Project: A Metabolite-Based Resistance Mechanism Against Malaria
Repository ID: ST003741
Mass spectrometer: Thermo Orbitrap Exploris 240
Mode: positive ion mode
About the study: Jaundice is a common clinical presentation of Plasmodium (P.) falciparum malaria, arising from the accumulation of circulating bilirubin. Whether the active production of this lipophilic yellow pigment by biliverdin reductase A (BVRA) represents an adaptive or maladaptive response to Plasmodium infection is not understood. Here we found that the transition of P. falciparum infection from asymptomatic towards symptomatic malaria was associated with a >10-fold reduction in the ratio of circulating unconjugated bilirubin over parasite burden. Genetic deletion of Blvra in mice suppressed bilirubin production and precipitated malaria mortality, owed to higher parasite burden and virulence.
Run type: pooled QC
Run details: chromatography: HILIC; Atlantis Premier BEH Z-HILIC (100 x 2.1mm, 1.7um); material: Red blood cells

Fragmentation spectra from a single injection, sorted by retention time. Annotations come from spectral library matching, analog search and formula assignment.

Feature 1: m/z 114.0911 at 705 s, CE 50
#1 [44.0494, 100%] C2H6N+
#2 [114.0912, 29%] precursor
#3 [72.0809, 18%] C4H10N+
#4 [43.0179, 14%] C2H3O+
#5 [86.0714, 7%]
#6 [86.0602, 5%] C4H8NO+
#7 [58.0650, 5%] C3H8N+
#8 [80.9877, 5%]
Assignment: Ion formula C6H12NO+; adduct and structure open. Estimated probability 0.97.

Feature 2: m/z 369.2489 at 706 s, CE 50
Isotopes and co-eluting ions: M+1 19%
#1 [369.2495, 100%] precursor
#2 [58.0651, 71%] C3H8N+
#3 [84.0807, 56%] C5H10N+
#4 [241.1548, 30%] C12H21N2O3+
#5 [116.1071, 8%] C6H14NO+
#6 [128.1071, 8%] C7H14NO+
#7 [70.0651, 6%] C4H8N+
#8 [144.1019, 4%] C7H14NO2+
Assignment: Ion formula probably C18H33N4O4+. Estimated probability 0.77.

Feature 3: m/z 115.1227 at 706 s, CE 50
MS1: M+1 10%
#1 [72.0807, 100%] C4H10N+
#2 [55.0541, 29%] C4H7+
#3 [70.0653, 11%] C4H8N+
#4 [44.0496, 6%] C2H6N+
#5 [115.1234, 6%] precursor
Assignment: Likely formula C6H14N2 ([M+H]+, ion C6H15N2+). Estimated probability 0.74.
Possible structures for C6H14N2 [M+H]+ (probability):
- 2,4,5-trimethylimidazolidine, CC1NC(C)C(C)N1, p=0.05
- 2-methyl-1,3-diazepane, CC1NCCCCN1, p=0.04
- N'-ethenylbutane-1,4-diamine, C=CNCCCCN, p=0.04
- 2-(aziridin-1-yl)-2-methylpropan-1-amine, CC(C)(CN)N1CC1, p=0.03
- none of these, p=0.84

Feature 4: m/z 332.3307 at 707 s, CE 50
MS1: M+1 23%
#1 [91.0541, 100%] C7H7+
#2 [332.3310, 54%] precursor
#3 [58.0651, 36%] C3H8N+
#4 [240.2686, 26%] C16H34N+
Assignment: Ion formula C23H42N+; adduct and structure open. Likely class: Benzene and substituted derivatives. Estimated probability 1.00.

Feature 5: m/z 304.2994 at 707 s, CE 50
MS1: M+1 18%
#1 [91.0542, 100%] C7H7+
#2 [304.2998, 52%] precursor
#3 [58.0651, 34%] C3H8N+
#4 [212.2368, 25%] C14H30N+
Assignment: Ion formula C21H38N+; adduct and structure open. Likely class: Benzene and substituted derivatives. Estimated probability 1.00.

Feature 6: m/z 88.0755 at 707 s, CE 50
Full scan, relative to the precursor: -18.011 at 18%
#1 [88.0756, 100%] precursor
#2 [70.0650, 53%] C4H8N+
#3 [43.0178, 43%] C2H3O+
#4 [43.0542, 10%] C3H7+
Assignment: Likely formula C4H9NO ([M+H]+, ion C4H10NO+). Estimated probability 0.93.
Possible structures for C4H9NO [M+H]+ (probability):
- 3-aminobutan-2-one, CC(=O)C(C)N, p=0.19
- none of these, p=0.81

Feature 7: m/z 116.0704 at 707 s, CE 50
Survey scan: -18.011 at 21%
#1 [70.0651, 100%] C4H8N+ pyrrolinium (proline/pyrrolidine immonium)
#2 [72.0809, 31%] C4H10N+
#3 [116.0710, 23%] precursor
#4 [98.0964, 16%]
#5 [73.0843, 11%]
#6 [43.0544, 8%] C3H7+
#7 [42.0339, 8%] C2H4N+
#8 [44.0496, 7%] C2H6N+
Assignment: [M+H]+ of C5H9NO2: Proline, O=C(O)C1CCCN1. Likely class: Carboxylic acids and derivatives. Estimated probability 0.93.
Possible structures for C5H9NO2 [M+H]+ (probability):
- Proline, O=C(O)C1CCCN1, p=0.93
- none of these, p=0.07

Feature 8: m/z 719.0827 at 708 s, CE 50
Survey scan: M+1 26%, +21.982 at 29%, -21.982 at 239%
#1 [371.0333, 100%]
#2 [120.9662, 98%]
#3 [159.0281, 95%]
#4 [234.9980, 71%]
#5 [119.0109, 55%]
#6 [146.1726, 24%]
#7 [131.1179, 22%] C6H15N2O+
#8 [371.1621, 22%]
#9 [226.2715, 20%]
Assignment: Ion formula C20H26N8NaO16P2+; adduct and structure open. Likely class: Purine nucleotides. Estimated probability 0.98.

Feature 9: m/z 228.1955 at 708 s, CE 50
#1 [70.0651, 100%] C4H8N+
#2 [169.0970, 26%]
#3 [124.0760, 23%] C7H10NO+
#4 [141.1026, 20%]
#5 [60.0809, 20%] C3H10N+
#6 [109.1013, 12%] C8H13+
#7 [108.0297, 10%]
#8 [90.9423, 9%]
Assignment: Ion formula C13H26NO2+; adduct and structure open. Estimated probability 0.98.

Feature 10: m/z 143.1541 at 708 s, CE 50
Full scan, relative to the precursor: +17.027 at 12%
#1 [100.1116, 100%] C6H14N+
#2 [72.0805, 33%] C4H10N+
#3 [137.1501, 15%]
#4 [68.8784, 13%]
Assignment: Likely formula C8H18N2 ([M+H]+, ion C8H19N2+). Estimated probability 0.90.

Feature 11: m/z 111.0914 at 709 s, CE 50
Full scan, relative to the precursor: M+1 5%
#1 [111.0916, 100%] precursor
#2 [70.0651, 18%] C4H8N+
#3 [42.0338, 1%] C2H4N+
#4 [41.0386, 1%] C3H5+
Assignment: Ion formula C6H11N2+; adduct and structure open. Estimated probability 0.99.

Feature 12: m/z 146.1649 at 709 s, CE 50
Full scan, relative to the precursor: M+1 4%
#1 [72.0807, 100%] C4H10N+
#2 [112.1118, 21%]
#3 [84.0808, 10%]
#4 [146.1652, 9%] precursor
#5 [58.0652, 8%] C3H8N+
#6 [75.0917, 8%] C3H11N2+
Assignment: Likely formula C7H19N3 ([M+H]+, ion C7H20N3+). Estimated probability 0.99.
Possible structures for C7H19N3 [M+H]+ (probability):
- spermidine, NCCCCNCCCN, p=0.30
- none of these, p=0.70

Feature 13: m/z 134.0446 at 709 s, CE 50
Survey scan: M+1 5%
#1 [74.0236, 100%] C2H4NO2+
#2 [88.0392, 46%] C3H6NO2+
#3 [72.0809, 17%]
#4 [46.0288, 13%] CH4NO+
#5 [134.0451, 8%] precursor
#6 [43.0178, 7%] C2H3O+
#7 [70.0289, 7%] C3H4NO+
#8 [116.0335, 5%] C4H6NO3+
#9 [94.1258, 5%]
#10 [71.0387, 4%]
#11 [82.8728, 4%]
Assignment: Level 2: Aspartic acid | C4H7NO4 | [M+H]+ | NC(CC(=O)O)C(=O)O. Compound class: Organic acids and derivatives / Carboxylic acids and derivatives.

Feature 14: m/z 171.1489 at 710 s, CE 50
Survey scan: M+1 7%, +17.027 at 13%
#1 [72.0445, 100%] C3H6NO+
#2 [46.0651, 97%] C2H8N+
#3 [171.1496, 62%] precursor
#4 [55.0542, 41%] C4H7+
#5 [89.0707, 39%] C3H9N2O+
#6 [69.0068, 23%]
Assignment: Likely formula C9H18N2O ([M+H]+, ion C9H19N2O+). Likely class: Organic carbonic acids and derivatives. Estimated probability 0.99.
Possible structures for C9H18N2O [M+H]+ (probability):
- 3-Cyclohexyl-1,1-dimethylurea, CN(C)C(=O)NC1CCCCC1, p=0.31
- none of these, p=0.69

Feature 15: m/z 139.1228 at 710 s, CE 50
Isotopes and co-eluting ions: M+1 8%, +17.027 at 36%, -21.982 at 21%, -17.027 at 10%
#1 [139.1229, 100%] precursor
#2 [98.0963, 10%] C6H12N+
#3 [111.0921, 8%] C6H11N2+
#4 [92.1101, 8%]
#5 [42.0338, 7%] C2H4N+
#6 [124.0988, 7%]
#7 [70.0650, 5%] C4H8N+
#8 [48.9945, 3%]
Assignment: Ion formula C8H15N2+; adduct and structure open. Estimated probability 1.00.

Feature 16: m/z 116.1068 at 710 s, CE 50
#1 [70.0651, 100%] C4H8N+
#2 [72.0808, 37%] C4H10N+
#3 [98.0962, 20%] C6H12N+
#4 [116.1067, 11%] precursor
Assignment: Ion formula C6H14NO+; adduct and structure open. Estimated probability 1.00.

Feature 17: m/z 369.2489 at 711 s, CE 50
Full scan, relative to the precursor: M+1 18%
#1 [369.2491, 100%] precursor
#2 [58.0651, 79%] C3H8N+
#3 [84.0807, 61%] C5H10N+
#4 [241.1544, 29%] C12H21N2O3+
#5 [116.1068, 11%] C6H14NO+
#6 [128.1071, 7%] C7H14NO+
#7 [70.0652, 7%] C4H8N+
#8 [144.1017, 6%] C7H14NO2+
#9 [81.0334, 3%] C5H5O+
#10 [159.0841, 3%]
Assignment: Ion formula probably C18H33N4O4+. Estimated probability 0.77.

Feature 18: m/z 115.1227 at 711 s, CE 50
#1 [72.0807, 100%] C4H10N+
#2 [55.0542, 26%] C4H7+
#3 [70.0652, 9%] C4H8N+
#4 [115.1232, 7%] precursor
#5 [44.0495, 5%] C2H6N+
Assignment: Likely formula C6H14N2 ([M+H]+, ion C6H15N2+). Estimated probability 0.74.
Possible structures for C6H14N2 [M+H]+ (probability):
- 2,4,5-trimethylimidazolidine, CC1NC(C)C(C)N1, p=0.05
- 2-methyl-1,3-diazepane, CC1NCCCCN1, p=0.04
- N'-ethenylbutane-1,4-diamine, C=CNCCCCN, p=0.04
- 2-(aziridin-1-yl)-2-methylpropan-1-amine, CC(C)(CN)N1CC1, p=0.03
- none of these, p=0.84

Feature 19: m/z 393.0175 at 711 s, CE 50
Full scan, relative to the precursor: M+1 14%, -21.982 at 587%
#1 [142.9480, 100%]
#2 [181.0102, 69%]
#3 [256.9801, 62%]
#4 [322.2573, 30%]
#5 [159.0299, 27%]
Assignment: Not annotated.

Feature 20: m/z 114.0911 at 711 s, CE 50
#1 [44.0494, 100%] C2H6N+
#2 [114.0912, 29%] precursor
#3 [72.0808, 19%] C4H10N+
#4 [86.0712, 10%]
#5 [43.0178, 7%] C2H3O+
#6 [86.0598, 6%] C4H8NO+
#7 [70.0653, 6%] C4H8N+
#8 [58.0653, 5%] C3H8N+
#9 [48.0138, 5%]
Assignment: Ion formula C6H12NO+; adduct and structure open. Estimated probability 0.97.

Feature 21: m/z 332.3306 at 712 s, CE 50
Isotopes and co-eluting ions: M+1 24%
#1 [91.0541, 100%] C7H7+
#2 [332.3309, 60%] precursor
#3 [58.0651, 36%] C3H8N+
#4 [240.2685, 24%] C16H34N+
Assignment: Benzyl-dimethyl-tetradecylammonium, CCCCCCCCCCCCCC[N+](C)(C)Cc1ccccc1 or a close isomer (C23H42N, [M]+). Likely class: Benzene and substituted derivatives. Estimated probability 0.97.
Possible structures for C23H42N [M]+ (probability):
- Benzyl-dimethyl-tetradecylammonium, CCCCCCCCCCCCCC[N+](C)(C)Cc1ccccc1, p=0.97
- none of these, p=0.03

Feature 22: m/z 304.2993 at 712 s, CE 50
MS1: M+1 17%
#1 [91.0541, 100%] C7H7+
#2 [304.2998, 55%] precursor
#3 [58.0651, 34%] C3H8N+
#4 [212.2376, 24%] C14H30N+
Assignment: Ion formula C21H38N+; adduct and structure open. Likely class: Benzene and substituted derivatives. Estimated probability 1.00.

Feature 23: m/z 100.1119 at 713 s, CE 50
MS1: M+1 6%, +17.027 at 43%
#1 [100.1120, 100%] precursor
#2 [55.0542, 14%] C4H7+
#3 [83.0855, 11%] C6H11+
Assignment: Ion formula C6H14N+; adduct and structure open. Estimated probability 1.00.

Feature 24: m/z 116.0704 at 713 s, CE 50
#1 [70.0651, 100%] C4H8N+ pyrrolinium (proline/pyrrolidine immonium)
#2 [72.0807, 42%] C4H10N+
#3 [116.0707, 38%] precursor
#4 [73.0843, 13%]
#5 [98.0964, 12%]
#6 [46.0450, 9%]
#7 [49.9552, 8%]
#8 [78.9517, 7%]
Assignment: [M+H]+ of C5H9NO2: Proline, O=C(O)C1CCCN1. Estimated probability 0.93.
Possible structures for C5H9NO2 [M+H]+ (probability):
- Proline, O=C(O)C1CCCN1, p=0.93
- none of these, p=0.07

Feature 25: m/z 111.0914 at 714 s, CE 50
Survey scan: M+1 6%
#1 [111.0916, 100%] precursor
#2 [70.0651, 20%] C4H8N+
#3 [42.0338, 1%] C2H4N+
Assignment: Ion formula C6H11N2+; adduct and structure open. Estimated probability 0.99.

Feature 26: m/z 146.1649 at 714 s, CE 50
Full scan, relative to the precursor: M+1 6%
#1 [72.0807, 100%] C4H10N+ (*CCCCN)
#2 [112.1121, 19%]
#3 [84.0808, 11%]
#4 [58.0652, 10%] C3H8N+
#5 [129.1386, 9%] C7H17N2+
#6 [146.1657, 7%] precursor
Assignment: C7H19N3, seen as [M+H]+. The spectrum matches spermidine, N(CCCN)CCCCN (MSI level 2). Compound class: Organonitrogen compounds.

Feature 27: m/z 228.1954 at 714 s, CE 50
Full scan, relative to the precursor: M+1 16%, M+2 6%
#1 [70.0652, 100%] C4H8N+
#2 [95.0857, 50%] C7H11+
#3 [60.0807, 42%] C3H10N+
#4 [67.0543, 35%] C5H7+
#5 [80.0911, 26%]
#6 [196.1815, 25%]
#7 [93.0585, 25%]
Assignment: Ion formula C13H26NO2+; adduct and structure open. Estimated probability 0.99.

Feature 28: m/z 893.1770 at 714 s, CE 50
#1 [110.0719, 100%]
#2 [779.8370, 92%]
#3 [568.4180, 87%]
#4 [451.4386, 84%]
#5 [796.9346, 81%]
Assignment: No annotation.

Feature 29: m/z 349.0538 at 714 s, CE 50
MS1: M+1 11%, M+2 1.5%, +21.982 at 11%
#1 [137.0457, 100%] C5H5N4O+ (*n1cnc2c(O)ncnc21)
#2 [97.0283, 11%] C5H5O2+
Assignment: [M+H]+ of Inosine-5'-monophosphate (C10H13N4O8P); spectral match. c12ncnc(O)c1ncn2C1OC(COP(=O)(O)O)C(O)C1O. Compound class: Nucleosides, nucleotides, and analogues / Purine nucleotides.

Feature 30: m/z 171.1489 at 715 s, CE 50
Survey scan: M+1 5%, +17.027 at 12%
#1 [72.0445, 100%] C3H6NO+
#2 [46.0652, 81%] C2H8N+
#3 [171.1493, 64%] precursor
#4 [55.0543, 44%] C4H7+
#5 [89.0714, 43%] C3H9N2O+
Assignment: Likely formula C9H18N2O ([M+H]+, ion C9H19N2O+). Likely class: Organic carbonic acids and derivatives. Estimated probability 0.99.
Possible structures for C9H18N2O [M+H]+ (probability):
- 3-Cyclohexyl-1,1-dimethylurea, CN(C)C(=O)NC1CCCCC1, p=0.31
- none of these, p=0.69

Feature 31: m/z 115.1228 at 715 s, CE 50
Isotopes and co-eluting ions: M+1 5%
#1 [72.0807, 100%] C4H10N+
#2 [55.0542, 23%] C4H7+
#3 [115.1231, 7%] precursor
#4 [44.0495, 7%] C2H6N+
#5 [70.0654, 5%] C4H8N+
#6 [98.0965, 4%] C6H12N+
Assignment: Likely formula C6H14N2 ([M+H]+, ion C6H15N2+). Estimated probability 0.74.
Possible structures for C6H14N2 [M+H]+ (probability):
- 2,4,5-trimethylimidazolidine, CC1NC(C)C(C)N1, p=0.05
- 2-methyl-1,3-diazepane, CC1NCCCCN1, p=0.04
- N'-ethenylbutane-1,4-diamine, C=CNCCCCN, p=0.04
- 2-(aziridin-1-yl)-2-methylpropan-1-amine, CC(C)(CN)N1CC1, p=0.03
- none of these, p=0.84

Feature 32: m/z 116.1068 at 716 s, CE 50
#1 [70.0651, 100%] C4H8N+
#2 [72.0808, 36%] C4H10N+
#3 [98.0963, 14%] C6H12N+
#4 [73.0843, 10%]
Assignment: Ion formula C6H14NO+; adduct and structure open. Estimated probability 1.00.

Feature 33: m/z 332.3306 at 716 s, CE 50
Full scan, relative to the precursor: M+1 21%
#1 [91.0541, 100%] C7H7+
#2 [332.3308, 67%] precursor
#3 [58.0650, 39%] C3H8N+
#4 [240.2684, 28%] C16H34N+
Assignment: Benzyl-dimethyl-tetradecylammonium, CCCCCCCCCCCCCC[N+](C)(C)Cc1ccccc1 or a close isomer (C23H42N, [M]+). Likely class: Benzene and substituted derivatives. Estimated probability 0.97.
Possible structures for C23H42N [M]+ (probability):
- Benzyl-dimethyl-tetradecylammonium, CCCCCCCCCCCCCC[N+](C)(C)Cc1ccccc1, p=0.97
- none of these, p=0.03
